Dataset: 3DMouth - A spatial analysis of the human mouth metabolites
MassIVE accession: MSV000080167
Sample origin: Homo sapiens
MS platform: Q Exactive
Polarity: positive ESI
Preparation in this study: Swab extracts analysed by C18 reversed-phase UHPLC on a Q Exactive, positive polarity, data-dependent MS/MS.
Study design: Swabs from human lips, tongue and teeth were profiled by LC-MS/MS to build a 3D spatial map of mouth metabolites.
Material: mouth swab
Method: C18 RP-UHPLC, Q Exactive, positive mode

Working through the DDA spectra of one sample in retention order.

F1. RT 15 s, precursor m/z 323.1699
S, above 40% of base peak: m/z 155.0702 173.0808 217.1069 [C10H17O5+]
M, 10-40%: m/z 111.0444 [C6H7O2+] 218.1105
W, below 10%: m/z 83.0505 [C5H7O+] 89.0611 [C4H9O2+] 101.0612 [C5H9O2+] 129.0548 [C6H9O3+] 156.0756 174.0867 199.0965 261.1375
Composition C14H27O8+; not identified further. Class: Fatty Acyls. Estimated probability 0.98.

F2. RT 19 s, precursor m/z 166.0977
S, above 40% of base peak: m/z 84.9602 149.0709 [C8H9N2O+ loss of NH3]
M, 10-40%: m/z 96.0812 [C6H10N+ loss of C2H2N2O] 102.9706 122.0966 150.0745 166.0980 [C8H12N3O+ precursor]
W, below 10%: m/z 106.0654 [C7H8N+ loss of CH4N2O] 120.9810 121.0762 [C7H9N2+ loss of CH3NO] 123.0918 [C7H11N2+ loss of HNCO] 124.0758 [C7H10NO+ loss of CH2N2] 125.1074 126.0914 [C7H12NO+ loss of CN2] 137.0834 138.0914 139.0865 [C7H11N2O+ loss of HCN] 144.9975
Likely formula C8H11N3O ([M+H]+, ion C8H12N3O+). Estimated probability 0.97.
Possible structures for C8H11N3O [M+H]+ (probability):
- (3-amino-4-methylphenyl)urea, Cc1ccc(NC(N)=O)cc1N 17%
- (5-amino-2-methylphenyl)urea, Cc1ccc(N)cc1NC(N)=O 3%
- other 80%

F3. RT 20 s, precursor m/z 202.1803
S, above 40% of base peak: m/z 102.0917 [C5H12NO+] 202.1799 [C11H24NO2+ precursor]
W, below 10%: m/z 85.0289 85.0652 [C5H9O+] 103.0949 114.0915 123.1169 [C9H15+ loss of C2H9NO2] 130.1590 146.1174 [C7H16NO2+ loss of C4H8]
[M+H]+, C11H23NO2, CC1(C)CC(O)CC(C)(C)N1CCO, 4-Hydroxy-1-(2-hydroxyethyl)-2,2,6,6-tetramethylpiperidine [level 2]

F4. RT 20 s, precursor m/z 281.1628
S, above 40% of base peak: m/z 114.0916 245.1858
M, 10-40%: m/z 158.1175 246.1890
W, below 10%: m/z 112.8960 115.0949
No annotation.

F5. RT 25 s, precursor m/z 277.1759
S, above 40% of base peak: m/z 100.0761 [C5H10NO+] 130.0863 [C6H12NO2+] 174.1125 [C8H16NO3+] 277.1756 [C12H25N2O5+ precursor]
M, 10-40%: m/z 112.0760 [C6H10NO+]
W, below 10%: m/z 101.0792 102.0917 [C5H12NO+] 114.0918 [C6H12NO+] 128.0708 131.0898 149.0234 [C8H5O3+] 159.0891 175.1161
Likely formula C12H24N2O5 ([M+H]+, ion C12H25N2O5+). Class: Oxazinanes. Estimated probability 0.92.
Possible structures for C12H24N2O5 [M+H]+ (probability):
- [O-][N+]1(CCOCC[N+]2([O-])CCOCC2)CCOCC1 (in silico) 15%
- 4-[2-(2-morpholin-4-yloxyethoxy)ethoxy]morpholine, C(CON1CCOCC1)OCCON1CCOCC1 4%
- other 81%

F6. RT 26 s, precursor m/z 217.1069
S, above 40% of base peak: m/z 111.0444 [C6H7O2+] 155.0702 173.0809 217.1064 [C10H17O5+ precursor]
M, 10-40%: m/z 83.0498 [C5H7O+] 101.0602 [C5H9O2+] 114.0916 129.0548 [C6H9O3+ loss of C4H8O2] 156.0737
W, below 10%: m/z 85.0291 85.0653 [C5H9O+] 87.0445 89.0237 89.0603 [C4H9O2+] 112.0478 127.0757 [C7H11O2+ loss of C3H6O3] 172.9544 174.0846 174.1124 199.0968 [C10H15O4+ loss of H2O]
Composition C10H17O5+; not identified further. Estimated probability 0.99.

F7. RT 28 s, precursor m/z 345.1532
S, above 40% of base peak: m/z 345.1521 [C14H26NaO8+ precursor]
M, 10-40%: m/z 155.0724 173.0833
W, below 10%: m/z 76.9918 106.9690 111.0447 [C6H7O2+] 127.0801 173.0705 321.8304
Composition C14H26NaO8+; not identified further. Class: Fatty Acyls. This ion alone may not settle the call. Estimated probability 0.96.

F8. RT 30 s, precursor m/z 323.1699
S, above 40% of base peak: m/z 155.0702 173.0808 217.1070 [C10H17O5+]
M, 10-40%: m/z 111.0444 [C6H7O2+] 218.1137
W, below 10%: m/z 89.0612 [C4H9O2+] 114.1294 129.0563 [C6H9O3+] 156.0756 199.0994 261.1336 [C12H21O6+ loss of C2H6O2]
Composition C14H27O8+; not identified further. Class: Fatty Acyls. Estimated probability 0.98.

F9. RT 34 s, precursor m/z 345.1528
S, above 40% of base peak: m/z 345.1521 [C14H26NaO8+ precursor]
M, 10-40%: m/z 155.0700 173.0832
W, below 10%: m/z 84.9603 102.0927 111.0457 [C6H7O2+] 129.0562 [C6H9O3+] 217.0717 [C9H13O6+] 249.0098 322.8686
Composition C14H26NaO8+; not identified further. Class: Fatty Acyls. This ion alone may not settle the call. Estimated probability 0.97.

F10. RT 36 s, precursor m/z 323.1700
S, above 40% of base peak: m/z 155.0702 173.0809 217.1069 [C10H17O5+]
M, 10-40%: m/z 111.0444 [C6H7O2+] 114.1279 218.1106
W, below 10%: m/z 101.0612 [C5H9O2+] 129.0564 [C6H9O3+] 156.0756 174.0865 199.0968 261.1373
Composition C14H27O8+; not identified further. Class: Fatty Acyls. Estimated probability 0.98.

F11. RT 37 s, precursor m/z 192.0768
S, above 40% of base peak: m/z 149.0709 [C8H9N2O+ loss of HNCO] 192.0767 [C9H10N3O2+ precursor]
M, 10-40%: m/z 106.0655 [C7H8N+ loss of C2H2N2O2] 134.0475 135.0457 [C8H7O2+ loss of CH3N3] 147.0553 [C8H7N2O+ loss of CH3NO] 150.0748 175.0502 [C9H7N2O2+ loss of NH3] 175.0864 188.9245
W, below 10%: m/z 107.0734 107.9603 121.0777 [C7H9N2+ loss of C2HNO2] 132.0444 [C8H6NO+ loss of CH4N2O] 141.9720 142.9785 147.0934 149.1094 170.9165 170.9730 176.0559 177.0684
Likely formula C9H9N3O2 ([M+H]+, ion C9H10N3O2+). Estimated probability 0.91.

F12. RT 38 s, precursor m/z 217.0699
S, above 40% of base peak: m/z 155.0702 217.0698 [C8H10N4NaO2+ precursor]
M, 10-40%: m/z 111.0443 [C6H7O2+] 129.0547 173.0808 200.0430 [C8H7N3NaO2+ loss of NH3]
W, below 10%: m/z 83.0497 [C5H7O+] 87.0446 89.0239 89.0603 100.1123 101.0600 [C5H9O2+] 101.1160 112.0478 114.0917 127.0754 156.0738 174.0844 194.9434 199.0969
Composition C8H10N4NaO2+; not identified further. This ion alone may not settle the call. Estimated probability 0.97.
